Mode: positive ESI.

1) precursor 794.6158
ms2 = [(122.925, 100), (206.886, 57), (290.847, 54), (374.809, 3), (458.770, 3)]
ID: Unknown. tR 57 s.

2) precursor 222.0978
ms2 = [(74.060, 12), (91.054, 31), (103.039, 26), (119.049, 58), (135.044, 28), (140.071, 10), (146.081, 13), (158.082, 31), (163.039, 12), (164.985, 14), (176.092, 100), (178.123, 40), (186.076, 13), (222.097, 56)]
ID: Likely formula C8H15NO6 ([M+H]+, ion C8H16NO6+). Class: Carboxylic acids and derivatives. tR 100 s.
Structure candidates for C8H15NO6 [M+H]+, most likely first: avenic acid B, O=C(O)C(O)CCNC(CCO)C(=O)O, p=0.20 | CC(O)C(NCCC(O)C(=O)O)C(=O)O (in silico), p=0.04 | not listed, p=0.76
Assigned peaks: 222.097: C8H16NO6+ (precursor) | 186.076: C8H12NO4+ (2 H2O lost) | 176.092: C7H14NO4+ (CH2O2 lost) | 158.082: C7H12NO3+ (CH2O2 + H2O lost) | 146.081: C6H12NO3+ (C2H4O3 lost) | 140.071: C7H10NO2+ (CH6O4 lost) | 103.039: C4H7O3+ (C4H9NO3 lost) | 91.054: C7H7+ (CH9NO6 lost) | 74.060: C3H8NO+ (C5H8O5 lost)

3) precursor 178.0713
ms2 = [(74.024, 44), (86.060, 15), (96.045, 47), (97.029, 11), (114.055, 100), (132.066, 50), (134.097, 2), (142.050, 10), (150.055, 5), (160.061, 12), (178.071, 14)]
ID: Ion formula C6H12NO5+; adduct and structure open. Class: Carboxylic acids and derivatives. tR 97 s.
Assigned peaks: 178.071: C6H12NO5+ (precursor) | 160.061: C6H10NO4+ (H2O lost) | 142.050: C6H8NO3+ (2 H2O lost) | 132.066: C5H10NO3+ (CH2O2 lost) | 114.055: C5H8NO2+ (CH2O2 + H2O lost) | 97.029: C5H5O2+ (CH7NO3 lost) | 96.045: C5H6NO+ (CH6O4 lost) | 86.060: C4H8NO+ (C2H4O4 lost) | 74.024: C2H4NO2+ (C4H8O3 lost)

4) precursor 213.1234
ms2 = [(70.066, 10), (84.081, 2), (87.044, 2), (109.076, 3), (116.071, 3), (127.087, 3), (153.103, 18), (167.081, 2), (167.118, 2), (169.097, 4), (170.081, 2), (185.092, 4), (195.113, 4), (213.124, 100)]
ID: Likely formula C10H16N2O3 ([M+H]+, ion C10H17N2O3+). tR 73 s.
Assigned peaks: 213.124: C10H17N2O3+ (precursor) | 195.113: C10H15N2O2+ (H2O lost) | 185.092: C8H13N2O3+ (C2H4 lost) | 170.081: C8H12NO3+ (C2H5N lost) | 169.097: C8H13N2O2+ (C2H4O lost) | 167.118: C9H15N2O+ (CH2O2 lost) | 167.081: C8H11N2O2+ (C2H6O lost) | 153.103: C8H13N2O+ (C2H4O2 lost) | 127.087: C6H11N2O+ (C4H6O2 lost) | 116.071: C5H10NO2+ (C5H7NO lost) | 109.076: C6H9N2+ (C4H8O3 lost) | 87.044: C4H7O2+ (C6H10N2O lost) | 84.081: C5H10N+ (C5H7NO3 lost) | 70.066: C4H8N+ (C6H9NO3 lost)

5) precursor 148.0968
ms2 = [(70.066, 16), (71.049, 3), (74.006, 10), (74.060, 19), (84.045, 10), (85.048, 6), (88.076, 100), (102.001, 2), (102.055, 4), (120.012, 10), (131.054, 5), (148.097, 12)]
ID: Ion formula C6H14NO3+; adduct and structure open. Class: Carboxylic acids and derivatives. tR 66 s.
Assigned peaks: 148.097: C6H14NO3+ (precursor) | 102.055: C4H8NO2+ (C2H6O lost) | 88.076: C4H10NO+ (C2H4O2 lost) | 84.045: C4H6NO+ (C2H8O2 lost) | 74.060: C3H8NO+ (C3H6O2 lost) | 70.066: C4H8N+ (C2H6O3 lost)

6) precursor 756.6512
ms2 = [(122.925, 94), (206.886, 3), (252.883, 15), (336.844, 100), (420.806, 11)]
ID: No confident match or formula. tR 57 s.

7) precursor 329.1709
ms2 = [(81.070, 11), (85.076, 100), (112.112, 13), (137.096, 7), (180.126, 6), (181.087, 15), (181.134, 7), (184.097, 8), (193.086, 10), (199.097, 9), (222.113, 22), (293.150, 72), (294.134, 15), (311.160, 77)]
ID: Likely formula C15H24N2O6 ([M+H]+, ion C15H25N2O6+). tR 99 s.
Assigned peaks: 311.160: C15H23N2O5+ (H2O lost) | 294.134: C15H20NO5+ (H2O + NH3 lost) | 293.150: C15H21N2O4+ (2 H2O lost) | 222.113: C12H16NO3+ (C3H9NO3 lost) | 199.097: C10H15O4+ (C5H10N2O2 lost) | 193.086: C11H13O3+ (C4H12N2O3 lost) | 184.097: C9H14NO3+ (C6H11NO3 lost) | 181.134: C10H17N2O+ (C5H8O5 lost) | 181.087: C10H13O3+ (C5H12N2O3 lost) | 137.096: C9H13O+ (C6H12N2O5 lost) | 112.112: C7H14N+ | 85.076: C4H9N2+ | 81.070: C6H9+

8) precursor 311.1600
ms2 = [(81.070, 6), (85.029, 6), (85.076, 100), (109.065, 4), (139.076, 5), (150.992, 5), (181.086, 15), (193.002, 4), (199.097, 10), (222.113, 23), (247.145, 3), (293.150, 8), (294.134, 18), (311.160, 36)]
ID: Tentative composition C15H23N2O5+. Possibly an in-source product of scan 7. tR 98 s.
Assigned peaks: 311.160: C15H23N2O5+ (precursor) | 294.134: C15H20NO5+ (NH3 lost) | 293.150: C15H21N2O4+ (H2O lost) | 222.113: C12H16NO3+ (C3H7NO2 lost) | 199.097: C10H15O4+ (C5H8N2O lost) | 181.086: C10H13O3+ (C5H10N2O2 lost) | 139.076: C8H11O2+ (C7H12N2O3 lost) | 85.076: C4H9N2+ | 85.029: C4H5O2+ | 81.070: C6H9+

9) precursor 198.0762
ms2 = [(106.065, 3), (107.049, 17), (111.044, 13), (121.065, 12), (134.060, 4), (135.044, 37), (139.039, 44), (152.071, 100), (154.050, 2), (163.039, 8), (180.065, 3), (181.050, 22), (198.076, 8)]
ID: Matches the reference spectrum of dopa. Formula C9H11NO4, ion [M+H]+, structure NC(Cc1ccc(O)c(O)c1)C(=O)O. Belongs to Organic acids and derivatives / Carboxylic acids and derivatives. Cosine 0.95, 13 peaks. tR 103 s.
Assigned peaks: 198.076: C9H12NO4+ (precursor) | 181.050: C9H9O4+ (NH3 lost) | 163.039: C9H7O3+ (H2O + NH3 lost) | 152.071: C8H10NO2+ (CH2O2 lost) | 139.039: C7H7O3+ (C2H5NO lost) | 135.044: C8H7O2+ (CH5NO2 lost) | 134.060: C8H8NO+ (CH2O2 + H2O lost) | 111.044: C6H7O2+ (C3H5NO2 lost) | 107.049: C7H7O+ (C2H5NO3 lost) | 106.065: C7H8N+ (C2H4O4 lost)

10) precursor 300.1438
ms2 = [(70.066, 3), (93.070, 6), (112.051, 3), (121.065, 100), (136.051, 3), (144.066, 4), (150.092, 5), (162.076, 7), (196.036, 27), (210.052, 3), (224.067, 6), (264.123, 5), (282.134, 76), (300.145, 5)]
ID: Likely formula C14H21NO6 ([M+H]+, ion C14H22NO6+). tR 104 s.
Structure candidates for C14H21NO6 [M+H]+, most likely first: Oc1ccc(CCNCC2(O)OCC(O)C(O)C2O)cc1 (in silico), p=0.06 | OCC1OC(O)(CNCCc2ccc(O)cc2)C(O)C1O (in silico), p=0.05 | not listed, p=0.89
Assigned peaks: 300.145: C14H22NO6+ (precursor) | 282.134: C14H20NO5+ (H2O lost) | 264.123: C14H18NO4+ (2 H2O lost) | 162.076: C6H12NO4+ (C8H10O2 lost) | 150.092: C9H12NO+ (C5H10O5 lost) | 144.066: C6H10NO3+ (C8H12O3 lost) | 121.065: C8H9O+ (C6H13NO5 lost) | 93.070: C7H9+

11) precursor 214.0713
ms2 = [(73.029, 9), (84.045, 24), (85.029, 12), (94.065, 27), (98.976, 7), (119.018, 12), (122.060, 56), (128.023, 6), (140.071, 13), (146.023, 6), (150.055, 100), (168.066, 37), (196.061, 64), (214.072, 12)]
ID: Ion formula C9H12NO5+; adduct and structure open. Class: Carboxylic acids and derivatives. tR 88 s.
Assigned peaks: 214.072: C9H12NO5+ (precursor) | 196.061: C9H10NO4+ (H2O lost) | 168.066: C8H10NO3+ (CH2O2 lost) | 150.055: C8H8NO2+ (CH2O2 + H2O lost) | 140.071: C7H10NO2+ (C2H2O3 lost) | 122.060: C7H8NO+ (C2H4O4 lost) | 94.065: C6H8N+ (C3H4O5 lost) | 85.029: C4H5O2+ (C5H7NO3 lost) | 84.045: C4H6NO+ (C5H6O4 lost) | 73.029: C3H5O2+ (C6H7NO3 lost)

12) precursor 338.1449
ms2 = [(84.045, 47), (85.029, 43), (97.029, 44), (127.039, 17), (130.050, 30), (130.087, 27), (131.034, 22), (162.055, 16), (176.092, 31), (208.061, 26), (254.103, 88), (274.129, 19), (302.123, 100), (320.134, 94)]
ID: Level 3: related to the [M+H]+ ion of a known compound, O=CC(NC(CCC(=O)O)C(=O)O)C(O)C(O)C(O)CO, with +C2H4 (+28.0313 Da). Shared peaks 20, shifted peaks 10. That gives C13H23NO9 ([M+H]+). The scaffold is a hypothesis. tR 125 s.
Assigned peaks: 320.134: C13H22NO8+ (H2O lost) | 302.123: C13H20NO7+ (2 H2O lost) | 274.129: C12H20NO6+ (CH2O2 + H2O lost) | 254.103: C12H16NO5+ (CH8O4 lost) | 208.061: C10H10NO4+ (C3H14O5 lost) | 176.092: C7H14NO4+ (C6H10O5 lost) | 130.087: C6H12NO2+ | 130.050: C5H8NO3+ | 127.039: C6H7O3+ | 97.029: C5H5O2+ | 85.029: C4H5O2+ | 84.045: C4H6NO+

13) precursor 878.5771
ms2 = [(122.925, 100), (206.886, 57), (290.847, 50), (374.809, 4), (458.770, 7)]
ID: Unassigned. tR 58 s.

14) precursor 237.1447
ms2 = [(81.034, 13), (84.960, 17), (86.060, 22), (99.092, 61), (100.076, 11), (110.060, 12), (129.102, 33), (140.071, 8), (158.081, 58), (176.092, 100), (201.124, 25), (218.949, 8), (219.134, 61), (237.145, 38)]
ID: Likely formula C9H20N2O5 ([M+H]+, ion C9H21N2O5+). Class: Organooxygen compounds. tR 48 s.
Assigned peaks: 237.145: C9H21N2O5+ (precursor) | 219.134: C9H19N2O4+ (H2O lost) | 201.124: C9H17N2O3+ (2 H2O lost) | 176.092: C7H14NO4+ (C2H7NO lost) | 158.081: C7H12NO3+ (C2H9NO2 lost) | 140.071: C7H10NO2+ (C2H11NO3 lost) | 129.102: C6H13N2O+ (C3H8O4 lost) | 110.060: C6H8NO+ (C3H13NO4 lost) | 100.076: C5H10NO+ (C4H11NO4 lost) | 99.092: C5H11N2+ (C4H10O5 lost) | 86.060: C4H8NO+ (C5H13NO4 lost) | 81.034: C5H5O+ (C4H16N2O4 lost)

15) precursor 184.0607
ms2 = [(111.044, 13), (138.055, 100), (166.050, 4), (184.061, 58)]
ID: Likely formula C8H9NO4 ([M+H]+, ion C8H10NO4+). tR 105 s.
Assigned peaks: 184.061: C8H10NO4+ (precursor) | 166.050: C8H8NO3+ (H2O lost) | 138.055: C7H8NO2+ (CH2O2 lost) | 111.044: C6H7O2+ (C2H3NO2 lost)

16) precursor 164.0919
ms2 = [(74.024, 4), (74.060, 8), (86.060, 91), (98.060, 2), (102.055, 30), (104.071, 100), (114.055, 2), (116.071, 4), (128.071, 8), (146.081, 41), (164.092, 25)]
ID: Likely formula C6H13NO4 ([M+H]+, ion C6H14NO4+). Class: Carboxylic acids and derivatives. tR 62 s.
Structure candidates for C6H13NO4 [M+H]+, most likely first: 3-(2,3-dihydroxypropylamino)propanoic acid, O=C(O)CCNCC(O)CO, p=0.14 | [bis(2-hydroxyethyl)amino] acetate, CC(=O)ON(CCO)CCO, p=0.08 | not listed, p=0.78
Assigned peaks: 164.092: C6H14NO4+ (precursor) | 146.081: C6H12NO3+ (H2O lost) | 128.071: C6H10NO2+ (2 H2O lost) | 104.071: C4H10NO2+ (C2H4O2 lost) | 102.055: C4H8NO2+ (C2H6O2 lost) | 86.060: C4H8NO+ (C2H6O3 lost) | 74.060: C3H8NO+ (C3H6O3 lost)

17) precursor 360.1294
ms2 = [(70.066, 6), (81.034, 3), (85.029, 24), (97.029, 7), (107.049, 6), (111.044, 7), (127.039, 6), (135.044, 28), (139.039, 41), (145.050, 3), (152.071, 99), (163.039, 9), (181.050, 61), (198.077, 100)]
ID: Ion formula C15H22NO9+; adduct and structure open. Class: Carboxylic acids and derivatives. tR 103 s.
Assigned peaks: 198.077: C9H12NO4+ (C6H10O5 lost) | 181.050: C9H9O4+ (C6H13NO5 lost) | 163.039: C9H7O3+ (C6H15NO6 lost) | 152.071: C8H10NO2+ | 139.039: C7H7O3+ | 135.044: C8H7O2+ | 127.039: C6H7O3+ | 111.044: C6H7O2+ | 107.049: C7H7O+ | 97.029: C5H5O2+ | 85.029: C4H5O2+ | 70.066: C4H8N+

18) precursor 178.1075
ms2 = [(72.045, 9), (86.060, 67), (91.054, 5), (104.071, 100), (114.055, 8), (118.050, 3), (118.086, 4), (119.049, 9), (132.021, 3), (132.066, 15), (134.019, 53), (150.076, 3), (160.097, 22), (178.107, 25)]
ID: Likely formula C7H15NO4 ([M+H]+, ion C7H16NO4+). Class: Carboxylic acids and derivatives. tR 70 s.
Structure candidates for C7H15NO4 [M+H]+, most likely first: CC(NC(C)(C)C(=O)O)C(O)O, p=0.08 | ethyl 2-(2,3-dihydroxypropylamino)acetate, CCOC(=O)CNCC(O)CO, p=0.05 | not listed, p=0.87
Assigned peaks: 178.107: C7H16NO4+ (precursor) | 160.097: C7H14NO3+ (H2O lost) | 132.066: C5H10NO3+ (C2H6O lost) | 114.055: C5H8NO2+ (C2H8O2 lost) | 104.071: C4H10NO2+ (C3H6O2 lost) | 86.060: C4H8NO+ (C3H8O3 lost) | 72.045: C3H6NO+ (C4H10O3 lost)

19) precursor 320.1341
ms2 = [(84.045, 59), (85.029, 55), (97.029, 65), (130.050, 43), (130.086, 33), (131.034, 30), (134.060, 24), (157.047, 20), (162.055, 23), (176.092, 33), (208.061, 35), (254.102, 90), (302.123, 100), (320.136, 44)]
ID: Ion formula C13H22NO8+; adduct and structure open. tR 133 s.
Assigned peaks: 320.136: C13H22NO8+ (precursor) | 302.123: C13H20NO7+ (H2O lost) | 254.102: C12H16NO5+ (CH6O3 lost) | 208.061: C10H10NO4+ (C3H12O4 lost) | 176.092: C7H14NO4+ (C6H8O4 lost) | 162.055: C9H8NO2+ (C4H14O6 lost) | 134.060: C8H8NO+ (C5H14O7 lost) | 131.034: C5H7O4+ (C8H15NO4 lost) | 130.086: C6H12NO2+ (C7H10O6 lost) | 130.050: C5H8NO3+ (C8H14O5 lost) | 97.029: C5H5O2+ | 85.029: C4H5O2+ | 84.045: C4H6NO+

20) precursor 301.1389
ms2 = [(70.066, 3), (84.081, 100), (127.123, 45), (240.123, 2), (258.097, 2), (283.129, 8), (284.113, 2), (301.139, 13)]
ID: Tentative composition C13H21N2O6+. tR 70 s.
Assigned peaks: 301.139: C13H21N2O6+ (precursor) | 283.129: C13H19N2O5+ (H2O lost) | 127.123: C7H15N2+ (C6H6O6 lost) | 84.081: C5H10N+

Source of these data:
Study organism: Solanum lycopersicum
Acquired on: Q Exactive
Method: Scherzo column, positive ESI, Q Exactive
Material: soil
Extract: methanol-water (1:1)
Dataset: Tomato Endophyte Positive Mode
MassIVE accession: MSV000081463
